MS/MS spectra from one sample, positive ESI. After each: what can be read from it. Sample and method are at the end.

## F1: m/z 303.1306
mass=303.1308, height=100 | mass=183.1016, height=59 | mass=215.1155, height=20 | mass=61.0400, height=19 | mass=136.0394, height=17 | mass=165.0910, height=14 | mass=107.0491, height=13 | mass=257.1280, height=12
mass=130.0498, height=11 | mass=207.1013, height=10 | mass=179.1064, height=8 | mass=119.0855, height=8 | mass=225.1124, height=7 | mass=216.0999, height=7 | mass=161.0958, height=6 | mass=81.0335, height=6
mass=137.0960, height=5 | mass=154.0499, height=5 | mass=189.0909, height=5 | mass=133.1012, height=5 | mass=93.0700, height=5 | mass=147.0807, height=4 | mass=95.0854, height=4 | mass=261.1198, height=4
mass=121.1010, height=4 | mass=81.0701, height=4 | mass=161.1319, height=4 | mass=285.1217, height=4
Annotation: Composition C14H20N2NaO4+; not identified further. Class: Carboxylic acids and derivatives. Another ion of the same compound would help confirm this. Estimated probability 0.95. Elutes at 3.3 min.
Fragment ions: 303.1308 precursor; 285.1217 C14H18N2NaO3+ (H2O lost); 261.1198 C12H18N2NaO3+ (C2H2O lost); 225.1124 C12H17O4+ (C2H3N2Na lost); 216.0999 C11H15NNaO2+ (C3H5NO2 lost); 215.1155 C11H16N2NaO+ (C3H4O3 lost); 207.1013 C12H15O3+ (C2H5N2NaO lost); 189.0909 C12H13O2+; 183.1016 C10H15O3+; 179.1064 C11H15O2+; 165.0910 C10H13O2+; 161.1319 C12H17+; 161.0958 C11H13O+; 154.0499 C7H8NO3+; 147.0807 C10H11O+; 137.0960 C9H13O+; 136.0394 C7H6NO2+; 133.1012 C10H13+; 130.0498 C5H8NO3+; 121.1010 C9H13+; 119.0855 C9H11+; 107.0491 C7H7O+; 95.0854 C7H11+; 93.0700 C7H9+; 81.0701 C6H9+; 81.0335 C5H5O+

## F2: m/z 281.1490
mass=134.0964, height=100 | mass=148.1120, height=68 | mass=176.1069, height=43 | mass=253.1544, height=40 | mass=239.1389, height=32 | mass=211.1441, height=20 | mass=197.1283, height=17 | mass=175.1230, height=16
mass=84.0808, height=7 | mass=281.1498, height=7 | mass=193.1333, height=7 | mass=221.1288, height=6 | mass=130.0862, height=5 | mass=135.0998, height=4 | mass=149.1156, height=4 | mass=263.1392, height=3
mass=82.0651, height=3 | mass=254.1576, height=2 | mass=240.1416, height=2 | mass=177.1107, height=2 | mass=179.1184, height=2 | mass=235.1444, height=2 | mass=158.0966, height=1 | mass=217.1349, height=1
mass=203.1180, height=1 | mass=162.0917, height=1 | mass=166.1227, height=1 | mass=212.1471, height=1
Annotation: Ion C14H21N2O4+, likely [M+H]+ of C14H20N2O4; structure open. Class: Carboxylic acids and derivatives. Estimated probability 0.72. Elutes at 3.3 min.
Fragment ions: 281.1498 precursor; 253.1544 C13H21N2O3+ (CO lost); 239.1389 C12H19N2O3+ (C2H2O lost); 221.1288 C12H17N2O2+ (C2H4O2 lost); 211.1441 C11H19N2O2+ (C3H2O2 lost); 197.1283 C10H17N2O2+ (C4H4O2 lost); 193.1333 C11H17N2O+ (C3H4O3 lost); 176.1069 C11H14NO+; 175.1230 C11H15N2+; 148.1120 C10H14N+; 134.0964 C9H12N+; 130.0862 C6H12NO2+; 84.0808 C5H10N+
Structure candidates for C14H20N2O4 [M+H]+, most likely first: CC(=O)NC(CCCCn1c(C)ccc1C=O)C(=O)O (in silico), p=14%; CC(=O)NC1C=CC(CCC(NC(C)=O)C(=O)O)C=C1, p=9%; CC(=O)NC(CCCCn1cccc1C(C)=O)C(=O)O (in silico), p=4%; something else, p=73%

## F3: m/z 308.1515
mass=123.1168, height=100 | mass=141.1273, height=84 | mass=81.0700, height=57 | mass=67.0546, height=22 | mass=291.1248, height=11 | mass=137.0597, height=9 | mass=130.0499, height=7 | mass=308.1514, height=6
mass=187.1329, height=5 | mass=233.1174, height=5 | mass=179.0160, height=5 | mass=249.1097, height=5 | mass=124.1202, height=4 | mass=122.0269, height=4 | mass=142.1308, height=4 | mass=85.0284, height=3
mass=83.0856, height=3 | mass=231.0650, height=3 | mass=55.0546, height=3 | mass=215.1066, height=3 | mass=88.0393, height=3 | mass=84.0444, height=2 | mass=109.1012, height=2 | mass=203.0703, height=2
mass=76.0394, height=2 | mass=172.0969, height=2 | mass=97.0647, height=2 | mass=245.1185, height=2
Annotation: Composition C13H26NO5S+; not identified further. Estimated probability 0.95. Elutes at 3.3 min.
Fragment ions: 308.1514 precursor; 291.1248 C13H23O5S+ (NH3 lost); 187.1329 C10H19O3+; 141.1273 C9H17O+; 137.0597 C8H9O2+; 130.0499 C5H8NO3+; 123.1168 C9H15+; 122.0269 C3H8NO2S+; 81.0700 C6H9+; 67.0546 C5H7+

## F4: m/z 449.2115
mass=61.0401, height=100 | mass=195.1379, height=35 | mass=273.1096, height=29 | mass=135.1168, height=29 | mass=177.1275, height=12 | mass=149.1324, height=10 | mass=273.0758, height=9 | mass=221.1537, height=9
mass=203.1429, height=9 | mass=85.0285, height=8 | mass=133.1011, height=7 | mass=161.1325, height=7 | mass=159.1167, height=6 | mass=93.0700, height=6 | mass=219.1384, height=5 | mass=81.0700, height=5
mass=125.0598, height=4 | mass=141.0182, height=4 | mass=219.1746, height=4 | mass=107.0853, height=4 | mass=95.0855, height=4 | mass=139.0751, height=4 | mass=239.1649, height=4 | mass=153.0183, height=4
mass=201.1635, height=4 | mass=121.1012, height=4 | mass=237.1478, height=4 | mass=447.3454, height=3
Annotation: Composition C19H33N2O10+; not identified further. Another ion of the same compound would help confirm this. Estimated probability 0.93. Elutes at 3.3 min.
Fragment ions: 221.1537 C14H21O2+; 219.1384 C14H19O2+; 203.1429 C14H19O+; 195.1379 C12H19O2+; 177.1275 C12H17O+; 161.1325 C12H17+; 159.1167 C12H15+; 149.1324 C11H17+; 141.0182 C6H5O4+; 135.1168 C10H15+; 133.1011 C10H13+; 125.0598 C7H9O2+; 93.0700 C7H9+; 85.0285 C4H5O2+; 81.0700 C6H9+

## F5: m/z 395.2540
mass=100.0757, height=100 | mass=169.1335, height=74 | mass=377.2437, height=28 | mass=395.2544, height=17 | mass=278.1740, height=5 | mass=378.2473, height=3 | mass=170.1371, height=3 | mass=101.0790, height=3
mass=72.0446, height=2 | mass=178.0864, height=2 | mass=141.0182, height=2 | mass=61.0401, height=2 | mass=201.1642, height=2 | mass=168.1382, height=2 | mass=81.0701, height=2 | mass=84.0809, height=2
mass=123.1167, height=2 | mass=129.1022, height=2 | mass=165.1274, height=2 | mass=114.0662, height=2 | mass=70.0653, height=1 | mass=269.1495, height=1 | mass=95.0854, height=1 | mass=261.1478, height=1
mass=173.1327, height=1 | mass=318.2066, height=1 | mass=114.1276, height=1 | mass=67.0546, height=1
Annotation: Best ion formula, uncertain: C21H35N2O5+. Estimated probability 0.73. Elutes at 3.4 min.
Fragment ions: 395.2544 precursor; 377.2437 C21H33N2O4+ (H2O lost); 278.1740 C16H24NO3+; 169.1335 C9H17N2O+; 100.0757 C5H10NO+

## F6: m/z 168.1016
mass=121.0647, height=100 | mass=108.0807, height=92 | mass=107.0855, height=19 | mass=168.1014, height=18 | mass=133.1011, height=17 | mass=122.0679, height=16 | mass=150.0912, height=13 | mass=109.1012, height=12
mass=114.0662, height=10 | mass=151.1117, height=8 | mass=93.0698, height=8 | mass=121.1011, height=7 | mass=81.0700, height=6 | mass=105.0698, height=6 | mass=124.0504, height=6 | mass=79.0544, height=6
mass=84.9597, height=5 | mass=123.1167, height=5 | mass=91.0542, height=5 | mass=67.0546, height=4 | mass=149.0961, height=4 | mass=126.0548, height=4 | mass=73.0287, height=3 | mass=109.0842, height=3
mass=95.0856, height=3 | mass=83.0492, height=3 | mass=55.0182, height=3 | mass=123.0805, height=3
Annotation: Composition C9H14NO2+; not identified further. Estimated probability 0.99. Elutes at 3.4 min.
Fragment ions: 168.1014 precursor; 150.0912 C9H12NO+ (H2O lost); 121.0647 C8H9O+ (CH5NO lost); 109.1012 C8H13+ (CHNO2 lost); 108.0807 C7H10N+ (C2H4O2 lost); 107.0855 C8H11+ (CH3NO2 lost); 105.0698 C8H9+ (CH5NO2 lost); 93.0698 C7H9+ (C2H5NO2 lost); 91.0542 C7H7+ (C2H7NO2 lost); 81.0700 C6H9+ (C3H5NO2 lost); 79.0544 C6H7+ (C3H7NO2 lost); 67.0546 C5H7+

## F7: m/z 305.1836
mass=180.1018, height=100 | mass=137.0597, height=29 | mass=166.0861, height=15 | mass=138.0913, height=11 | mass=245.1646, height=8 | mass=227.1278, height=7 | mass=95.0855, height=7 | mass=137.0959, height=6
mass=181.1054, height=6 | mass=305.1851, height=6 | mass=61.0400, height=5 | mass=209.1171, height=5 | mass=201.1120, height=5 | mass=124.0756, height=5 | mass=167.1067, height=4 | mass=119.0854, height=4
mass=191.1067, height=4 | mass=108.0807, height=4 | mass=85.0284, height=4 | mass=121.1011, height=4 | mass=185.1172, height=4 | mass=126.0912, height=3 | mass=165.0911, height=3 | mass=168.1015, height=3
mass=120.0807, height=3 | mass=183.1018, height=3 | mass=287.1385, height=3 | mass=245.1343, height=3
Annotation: Composition C17H25N2O3+; not identified further. Estimated probability 0.98. Elutes at 3.4 min.
Fragment ions: 305.1851 precursor; 245.1646 C15H21N2O+ (C2H4O2 lost); 209.1171 C12H17O3+ (C5H8N2 lost); 191.1067 C12H15O2+; 180.1018 C10H14NO2+; 167.1067 C10H15O2+; 166.0861 C9H12NO2+; 138.0913 C8H12NO+; 137.0959 C9H13O+; 137.0597 C8H9O2+; 124.0756 C7H10NO+; 119.0854 C9H11+; 108.0807 C7H10N+; 95.0855 C7H11+

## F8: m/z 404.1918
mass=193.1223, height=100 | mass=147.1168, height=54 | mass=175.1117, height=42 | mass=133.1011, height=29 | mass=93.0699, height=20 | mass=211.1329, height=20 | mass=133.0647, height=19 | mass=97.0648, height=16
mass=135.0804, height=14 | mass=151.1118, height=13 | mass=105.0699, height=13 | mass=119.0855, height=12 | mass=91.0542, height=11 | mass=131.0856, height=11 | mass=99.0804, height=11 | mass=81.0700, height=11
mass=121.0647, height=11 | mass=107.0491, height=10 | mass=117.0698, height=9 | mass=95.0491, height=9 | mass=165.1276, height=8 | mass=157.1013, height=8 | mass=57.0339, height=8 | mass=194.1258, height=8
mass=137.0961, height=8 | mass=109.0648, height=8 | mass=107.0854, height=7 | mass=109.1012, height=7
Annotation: Ion C18H30NO9+, likely [M+NH4]+ of C18H26O9; structure open. Estimated probability 0.99. Elutes at 3.4 min.
Fragment ions: 211.1329 C12H19O3+; 193.1223 C12H17O2+; 175.1117 C12H15O+; 165.1276 C11H17O+; 157.1013 C12H13+; 151.1118 C10H15O+; 147.1168 C11H15+; 137.0961 C9H13O+; 135.0804 C9H11O+; 133.1011 C10H13+; 133.0647 C9H9O+; 131.0856 C10H11+; 121.0647 C8H9O+; 119.0855 C9H11+; 117.0698 C9H9+; 109.1012 C8H13+; 109.0648 C7H9O+; 107.0854 C8H11+; 107.0491 C7H7O+; 105.0699 C8H9+; 99.0804 C6H11O+; 97.0648 C6H9O+; 95.0491 C6H7O+; 93.0699 C7H9+; 91.0542 C7H7+; 81.0700 C6H9+; 57.0339 C3H5O+

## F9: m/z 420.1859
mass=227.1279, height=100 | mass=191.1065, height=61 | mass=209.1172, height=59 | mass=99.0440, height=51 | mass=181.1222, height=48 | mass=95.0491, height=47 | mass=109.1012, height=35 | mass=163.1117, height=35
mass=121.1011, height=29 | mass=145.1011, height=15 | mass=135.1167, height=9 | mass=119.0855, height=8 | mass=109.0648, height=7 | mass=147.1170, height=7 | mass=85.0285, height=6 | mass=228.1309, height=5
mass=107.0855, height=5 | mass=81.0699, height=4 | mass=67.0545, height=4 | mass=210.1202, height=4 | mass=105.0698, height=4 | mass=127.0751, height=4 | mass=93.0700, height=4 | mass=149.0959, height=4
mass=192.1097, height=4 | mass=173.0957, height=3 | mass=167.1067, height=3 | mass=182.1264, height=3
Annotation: Ion C18H30NO10+, likely [M+NH4]+ of C18H26O10; structure open. Estimated probability 0.98. Elutes at 3.5 min.
Fragment ions: 227.1279 C12H19O4+; 209.1172 C12H17O3+; 191.1065 C12H15O2+; 181.1222 C11H17O2+; 163.1117 C11H15O+; 147.1170 C11H15+; 145.1011 C11H13+; 135.1167 C10H15+; 121.1011 C9H13+; 119.0855 C9H11+; 109.1012 C8H13+; 109.0648 C7H9O+; 107.0855 C8H11+; 99.0440 C5H7O2+; 95.0491 C6H7O+; 85.0285 C4H5O2+; 81.0699 C6H9+; 67.0545 C5H7+

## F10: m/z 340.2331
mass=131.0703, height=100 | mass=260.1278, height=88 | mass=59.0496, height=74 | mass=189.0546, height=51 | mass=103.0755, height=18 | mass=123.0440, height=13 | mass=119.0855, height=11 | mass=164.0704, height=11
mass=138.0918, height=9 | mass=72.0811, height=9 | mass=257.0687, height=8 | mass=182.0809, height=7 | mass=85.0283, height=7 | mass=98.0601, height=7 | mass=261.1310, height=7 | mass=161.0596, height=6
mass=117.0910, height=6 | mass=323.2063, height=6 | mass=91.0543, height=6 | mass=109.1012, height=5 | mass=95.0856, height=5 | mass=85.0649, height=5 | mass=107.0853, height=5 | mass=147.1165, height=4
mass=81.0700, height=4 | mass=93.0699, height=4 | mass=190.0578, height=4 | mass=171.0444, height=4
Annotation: Ion C15H34NO7+, likely [M+NH4]+ of C15H30O7; structure open. Estimated probability 0.96. Elutes at 3.5 min.
Fragment ions: 323.2063 C15H31O7+ (NH3 lost); 182.0809 C9H12NO3+; 164.0704 C9H10NO2+; 161.0596 C10H9O2+; 147.1165 C11H15+; 131.0703 C6H11O3+; 123.0440 C7H7O2+; 119.0855 C9H11+; 117.0910 C6H13O2+; 109.1012 C8H13+; 107.0853 C8H11+; 103.0755 C5H11O2+; 95.0856 C7H11+; 93.0699 C7H9+; 91.0543 C7H7+; 85.0649 C5H9O+; 85.0283 C4H5O2+; 81.0700 C6H9+; 59.0496 C3H7O+
Structure candidates for C15H30O7 [M+NH4]+, most likely first: CC(O)COC(C)COC(C)COC(C)COC(C)C(=O)O (in silico), p=13%; something else, p=87%

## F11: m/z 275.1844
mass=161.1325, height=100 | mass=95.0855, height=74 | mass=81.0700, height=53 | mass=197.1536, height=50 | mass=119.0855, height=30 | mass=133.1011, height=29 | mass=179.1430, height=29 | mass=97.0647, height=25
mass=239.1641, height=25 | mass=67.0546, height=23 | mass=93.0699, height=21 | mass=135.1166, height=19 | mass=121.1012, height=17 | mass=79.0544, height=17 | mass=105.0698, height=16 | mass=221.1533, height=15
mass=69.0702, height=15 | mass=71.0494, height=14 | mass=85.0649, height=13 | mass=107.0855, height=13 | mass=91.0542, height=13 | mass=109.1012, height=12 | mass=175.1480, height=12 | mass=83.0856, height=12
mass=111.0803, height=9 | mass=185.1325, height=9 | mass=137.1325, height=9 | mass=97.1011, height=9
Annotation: Ion C14H27O5+, likely [M+H]+ of C14H26O5; structure open. Estimated probability 0.99. Elutes at 3.5 min.
Fragment ions: 239.1641 C14H23O3+ (2 H2O lost); 221.1533 C14H21O2+ (3 H2O lost); 197.1536 C12H21O2+ (C2H6O3 lost); 185.1325 C14H17+ (H10O5 lost); 179.1430 C12H19O+ (C2H8O4 lost); 175.1480 C13H19+; 161.1325 C12H17+; 137.1325 C10H17+; 135.1166 C10H15+; 133.1011 C10H13+; 121.1012 C9H13+; 119.0855 C9H11+; 111.0803 C7H11O+; 109.1012 C8H13+; 107.0855 C8H11+; 105.0698 C8H9+; 97.1011 C7H13+; 97.0647 C6H9O+; 95.0855 C7H11+; 93.0699 C7H9+; 91.0542 C7H7+; 85.0649 C5H9O+; 83.0856 C6H11+; 81.0700 C6H9+; 79.0544 C6H7+; 71.0494 C4H7O+; 69.0702 C5H9+; 67.0546 C5H7+

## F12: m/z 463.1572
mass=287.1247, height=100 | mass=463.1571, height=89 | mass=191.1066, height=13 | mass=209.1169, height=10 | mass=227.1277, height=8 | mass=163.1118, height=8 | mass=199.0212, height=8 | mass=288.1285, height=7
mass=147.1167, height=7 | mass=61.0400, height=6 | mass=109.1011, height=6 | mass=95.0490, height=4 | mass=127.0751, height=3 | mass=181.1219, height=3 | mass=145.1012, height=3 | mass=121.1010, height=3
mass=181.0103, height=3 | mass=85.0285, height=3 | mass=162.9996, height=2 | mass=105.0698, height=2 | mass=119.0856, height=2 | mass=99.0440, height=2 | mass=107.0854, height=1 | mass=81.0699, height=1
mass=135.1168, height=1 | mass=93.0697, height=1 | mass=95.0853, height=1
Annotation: Ion C21H28NaO10+, likely [M+Na]+ of C21H28O10; structure open. Estimated probability 0.96. Elutes at 3.5 min.
Fragment ions: 463.1571 precursor; 287.1247 C15H20NaO4+; 227.1277 C12H19O4+; 209.1169 C12H17O3+; 199.0212 C6H8NaO6+; 191.1066 C12H15O2+; 163.1118 C11H15O+; 147.1167 C11H15+; 109.1011 C8H13+; 95.0490 C6H7O+

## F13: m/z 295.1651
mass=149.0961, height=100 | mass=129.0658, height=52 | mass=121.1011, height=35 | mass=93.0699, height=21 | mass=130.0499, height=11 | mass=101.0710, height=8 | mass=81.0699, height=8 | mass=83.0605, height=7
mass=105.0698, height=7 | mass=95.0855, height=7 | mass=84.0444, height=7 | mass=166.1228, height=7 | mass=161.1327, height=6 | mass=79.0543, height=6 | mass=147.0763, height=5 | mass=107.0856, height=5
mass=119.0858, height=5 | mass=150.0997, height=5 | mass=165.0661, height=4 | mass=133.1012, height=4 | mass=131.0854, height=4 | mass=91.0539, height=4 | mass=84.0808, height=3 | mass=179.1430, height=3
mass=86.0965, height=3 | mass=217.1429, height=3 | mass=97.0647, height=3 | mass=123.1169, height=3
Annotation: Ion C15H23N2O4+, likely [M+H]+ of C15H22N2O4; structure open. Class: Carboxylic acids and derivatives. Estimated probability 0.85. Elutes at 3.5 min.
Fragment ions: 166.1228 C10H16NO+; 165.0661 C8H9N2O2+; 161.1327 C12H17+; 149.0961 C10H13O+; 147.0763 C5H11N2O3+; 133.1012 C10H13+; 130.0499 C5H8NO3+; 129.0658 C5H9N2O2+; 121.1011 C9H13+; 119.0858 C9H11+; 107.0856 C8H11+; 105.0698 C8H9+; 101.0710 C4H9N2O+; 95.0855 C7H11+; 93.0699 C7H9+; 84.0444 C4H6NO+; 83.0605 C4H7N2+; 81.0699 C6H9+; 79.0543 C6H7+

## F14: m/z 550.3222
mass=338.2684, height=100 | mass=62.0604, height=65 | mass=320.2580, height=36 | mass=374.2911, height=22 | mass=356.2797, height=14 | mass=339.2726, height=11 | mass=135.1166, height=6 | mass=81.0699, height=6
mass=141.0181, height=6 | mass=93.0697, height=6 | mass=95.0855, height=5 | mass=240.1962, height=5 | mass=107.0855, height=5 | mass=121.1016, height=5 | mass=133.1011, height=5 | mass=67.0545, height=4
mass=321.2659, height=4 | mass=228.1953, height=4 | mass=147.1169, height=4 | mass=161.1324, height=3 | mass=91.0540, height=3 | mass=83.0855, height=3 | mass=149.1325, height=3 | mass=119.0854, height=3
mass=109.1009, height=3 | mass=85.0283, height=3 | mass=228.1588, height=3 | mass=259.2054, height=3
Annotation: Composition C26H48NO11+; not identified further. Estimated probability 0.99. Elutes at 3.5 min.
Fragment ions: 374.2911 C20H40NO5+; 356.2797 C20H38NO4+; 338.2684 C20H36NO3+; 320.2580 C20H34NO2+; 240.1962 C14H26NO2+; 228.1953 C13H26NO2+; 141.0181 C6H5O4+; 135.1166 C10H15+; 133.1011 C10H13+; 121.1016 C9H13+; 107.0855 C8H11+; 95.0855 C7H11+; 93.0697 C7H9+; 81.0699 C6H9+; 67.0545 C5H7+; 62.0604 C2H8NO+

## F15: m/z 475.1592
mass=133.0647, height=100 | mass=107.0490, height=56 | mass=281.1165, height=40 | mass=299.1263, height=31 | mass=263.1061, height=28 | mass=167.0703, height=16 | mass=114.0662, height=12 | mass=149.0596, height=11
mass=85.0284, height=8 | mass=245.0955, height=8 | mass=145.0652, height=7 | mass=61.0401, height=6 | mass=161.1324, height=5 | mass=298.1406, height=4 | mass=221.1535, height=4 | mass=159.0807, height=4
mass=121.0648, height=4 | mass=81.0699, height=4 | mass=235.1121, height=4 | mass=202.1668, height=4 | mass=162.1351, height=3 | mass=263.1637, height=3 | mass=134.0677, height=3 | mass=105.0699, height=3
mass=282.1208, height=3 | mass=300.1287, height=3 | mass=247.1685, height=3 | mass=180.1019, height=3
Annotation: Ion C24H27O10+, likely [M+H]+ of C24H26O10; structure open. Class: Lignan glycosides. Estimated probability 0.95. Elutes at 3.5 min.
Fragment ions: 299.1263 C18H19O4+; 281.1165 C18H17O3+; 263.1061 C18H15O2+; 245.0955 C18H13O+; 221.1535 C14H21O2+; 167.0703 C9H11O3+; 161.1324 C12H17+; 159.0807 C11H11O+; 149.0596 C9H9O2+; 145.0652 C10H9O+; 133.0647 C9H9O+; 121.0648 C8H9O+; 107.0490 C7H7O+; 85.0284 C4H5O2+
Structure candidates for C24H26O10 [M+H]+, most likely first: Enterolactone 3''-glucuronide, O=C1OCC(Cc2cccc(OC3OC(C(=O)O)C(O)C(O)C3O)c2)C1Cc1cccc(O)c1, p=36%; Enterolactone 3'-glucuronide, O=C1OCC(Cc2cccc(O)c2)C1Cc1cccc(OC2OC(C(=O)O)C(O)C(O)C2O)c1, p=32%; something else, p=32%

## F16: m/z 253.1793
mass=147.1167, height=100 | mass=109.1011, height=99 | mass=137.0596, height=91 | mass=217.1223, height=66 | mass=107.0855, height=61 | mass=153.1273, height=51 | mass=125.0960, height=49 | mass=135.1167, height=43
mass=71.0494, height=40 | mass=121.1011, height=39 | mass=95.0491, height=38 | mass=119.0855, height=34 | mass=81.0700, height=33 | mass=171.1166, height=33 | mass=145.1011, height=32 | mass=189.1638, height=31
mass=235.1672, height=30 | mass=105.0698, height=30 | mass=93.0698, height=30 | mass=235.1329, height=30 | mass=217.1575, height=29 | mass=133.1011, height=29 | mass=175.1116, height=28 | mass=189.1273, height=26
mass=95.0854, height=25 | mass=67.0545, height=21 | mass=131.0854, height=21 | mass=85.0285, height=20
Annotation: Composition C15H25O3+; not identified further. Estimated probability 1.00. Elutes at 3.6 min.
Fragment ions: 217.1575 C15H21O+ (2 H2O lost); 189.1638 C14H21+ (CH2O2 + H2O lost); 189.1273 C13H17O+ (C2H8O2 lost); 175.1116 C12H15O+ (C3H10O2 lost); 171.1166 C13H15+ (C2H10O3 lost); 153.1273 C10H17O+; 147.1167 C11H15+; 137.0596 C8H9O2+; 135.1167 C10H15+; 133.1011 C10H13+; 131.0854 C10H11+; 125.0960 C8H13O+; 121.1011 C9H13+; 119.0855 C9H11+; 109.1011 C8H13+; 107.0855 C8H11+; 105.0698 C8H9+; 95.0854 C7H11+; 95.0491 C6H7O+; 93.0698 C7H9+; 85.0285 C4H5O2+; 81.0700 C6H9+; 71.0494 C4H7O+; 67.0545 C5H7+

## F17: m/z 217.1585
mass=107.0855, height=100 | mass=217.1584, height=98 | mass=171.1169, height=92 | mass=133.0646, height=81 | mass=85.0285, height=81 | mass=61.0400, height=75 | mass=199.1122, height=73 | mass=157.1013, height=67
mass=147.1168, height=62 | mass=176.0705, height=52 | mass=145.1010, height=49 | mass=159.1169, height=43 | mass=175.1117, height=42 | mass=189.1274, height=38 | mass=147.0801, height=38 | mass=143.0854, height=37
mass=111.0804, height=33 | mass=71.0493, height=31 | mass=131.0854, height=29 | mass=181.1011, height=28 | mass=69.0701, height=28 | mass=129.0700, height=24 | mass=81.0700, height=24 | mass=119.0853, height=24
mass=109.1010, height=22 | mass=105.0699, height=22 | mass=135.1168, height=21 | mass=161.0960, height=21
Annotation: Composition C15H21O+; not identified further. Estimated probability 1.00. Possibly an in-source product of F16. Elutes at 3.6 min.
Fragment ions: 217.1584 precursor; 189.1274 C13H17O+ (C2H4 lost); 175.1117 C12H15O+ (C3H6 lost); 171.1169 C13H15+ (C2H6O lost); 161.0960 C11H13O+ (C4H8 lost); 159.1169 C12H15+ (C3H6O lost); 157.1013 C12H13+ (C3H8O lost); 147.1168 C11H15+ (C4H6O lost); 147.0801 C10H11O+ (C5H10 lost); 145.1010 C11H13+ (C4H8O lost); 143.0854 C11H11+ (C4H10O lost); 135.1168 C10H15+ (C5H6O lost); 133.0646 C9H9O+ (C6H12 lost); 131.0854 C10H11+ (C5H10O lost); 129.0700 C10H9+ (C5H12O lost); 119.0853 C9H11+ (C6H10O lost); 111.0804 C7H11O+; 109.1010 C8H13+; 107.0855 C8H11+; 105.0699 C8H9+; 81.0700 C6H9+; 71.0493 C4H7O+; 69.0701 C5H9+

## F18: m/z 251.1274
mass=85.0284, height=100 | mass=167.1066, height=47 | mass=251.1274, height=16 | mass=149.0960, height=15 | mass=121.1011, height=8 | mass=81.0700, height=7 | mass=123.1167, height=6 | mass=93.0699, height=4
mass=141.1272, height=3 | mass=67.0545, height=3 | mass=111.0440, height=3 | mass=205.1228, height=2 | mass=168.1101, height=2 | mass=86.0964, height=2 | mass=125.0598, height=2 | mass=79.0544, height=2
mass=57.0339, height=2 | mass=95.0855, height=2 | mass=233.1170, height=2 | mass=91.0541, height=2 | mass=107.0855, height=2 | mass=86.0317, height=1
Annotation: Composition C14H19O4+; not identified further. Estimated probability 0.99. Elutes at 3.6 min.
Fragment ions: 251.1274 precursor; 167.1066 C10H15O2+ (C4H4O2 lost); 149.0960 C10H13O+; 123.1167 C9H15+; 121.1011 C9H13+; 93.0699 C7H9+; 85.0284 C4H5O2+; 81.0700 C6H9+

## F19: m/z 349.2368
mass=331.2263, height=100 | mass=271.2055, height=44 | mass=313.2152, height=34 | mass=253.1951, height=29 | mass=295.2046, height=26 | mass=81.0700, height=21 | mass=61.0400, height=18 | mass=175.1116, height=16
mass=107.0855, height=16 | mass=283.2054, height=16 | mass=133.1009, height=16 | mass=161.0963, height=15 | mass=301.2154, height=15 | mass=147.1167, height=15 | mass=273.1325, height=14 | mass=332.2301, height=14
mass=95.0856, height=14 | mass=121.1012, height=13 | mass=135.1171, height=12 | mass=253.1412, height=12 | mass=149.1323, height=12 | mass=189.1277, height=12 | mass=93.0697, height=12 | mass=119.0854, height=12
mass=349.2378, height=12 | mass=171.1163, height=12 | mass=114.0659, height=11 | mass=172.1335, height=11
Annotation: Composition C21H33O4+; not identified further. Class: Steroids and steroid derivatives. Estimated probability 1.00. Elutes at 3.6 min.
Fragment ions: 349.2378 precursor; 331.2263 C21H31O3+ (H2O lost); 313.2152 C21H29O2+ (2 H2O lost); 301.2154 C20H29O2+ (CH4O2 lost); 295.2046 C21H27O+ (3 H2O lost); 283.2054 C20H27O+ (CH6O3 lost); 271.2055 C19H27O+ (C2H6O3 lost); 253.1951 C19H25+ (C2H8O4 lost); 189.1277 C13H17O+; 175.1116 C12H15O+; 171.1163 C13H15+; 161.0963 C11H13O+; 149.1323 C11H17+; 147.1167 C11H15+; 135.1171 C10H15+; 133.1009 C10H13+; 121.1012 C9H13+; 119.0854 C9H11+; 107.0855 C8H11+; 95.0856 C7H11+; 93.0697 C7H9+; 81.0700 C6H9+

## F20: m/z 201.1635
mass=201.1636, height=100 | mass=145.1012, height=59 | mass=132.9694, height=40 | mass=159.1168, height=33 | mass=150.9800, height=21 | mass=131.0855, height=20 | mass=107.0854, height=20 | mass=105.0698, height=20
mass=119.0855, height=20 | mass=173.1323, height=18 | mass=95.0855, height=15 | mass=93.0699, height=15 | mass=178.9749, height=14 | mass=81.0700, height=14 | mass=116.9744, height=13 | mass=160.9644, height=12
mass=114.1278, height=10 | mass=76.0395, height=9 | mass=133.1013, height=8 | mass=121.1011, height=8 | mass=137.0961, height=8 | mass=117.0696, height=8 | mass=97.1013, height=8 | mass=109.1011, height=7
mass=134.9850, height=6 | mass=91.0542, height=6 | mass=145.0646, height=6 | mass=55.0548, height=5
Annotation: Composition C15H21+; not identified further. Estimated probability 0.98. Elutes at 3.6 min.
Fragment ions: 201.1636 precursor; 173.1323 C13H17+ (C2H4 lost); 159.1168 C12H15+ (C3H6 lost); 145.1012 C11H13+ (C4H8 lost); 133.1013 C10H13+ (C5H8 lost); 131.0855 C10H11+ (C5H10 lost); 121.1011 C9H13+ (C6H8 lost); 119.0855 C9H11+ (C6H10 lost); 117.0696 C9H9+ (C6H12 lost); 109.1011 C8H13+ (C7H8 lost); 107.0854 C8H11+ (C7H10 lost); 105.0698 C8H9+ (C7H12 lost); 97.1013 C7H13+; 95.0855 C7H11+; 93.0699 C7H9+; 91.0542 C7H7+; 81.0700 C6H9+; 55.0548 C4H7+

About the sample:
Source: Homo sapiens
Mass spectrometer: Q Exactive
Clinical group: no diabetes, overweight
Material: urine
Method: C18 RP-UHPLC, positive mode, Q Exactive
Title: IIN - Seed Urine Data
Tags: Urine, Diabetes, Human
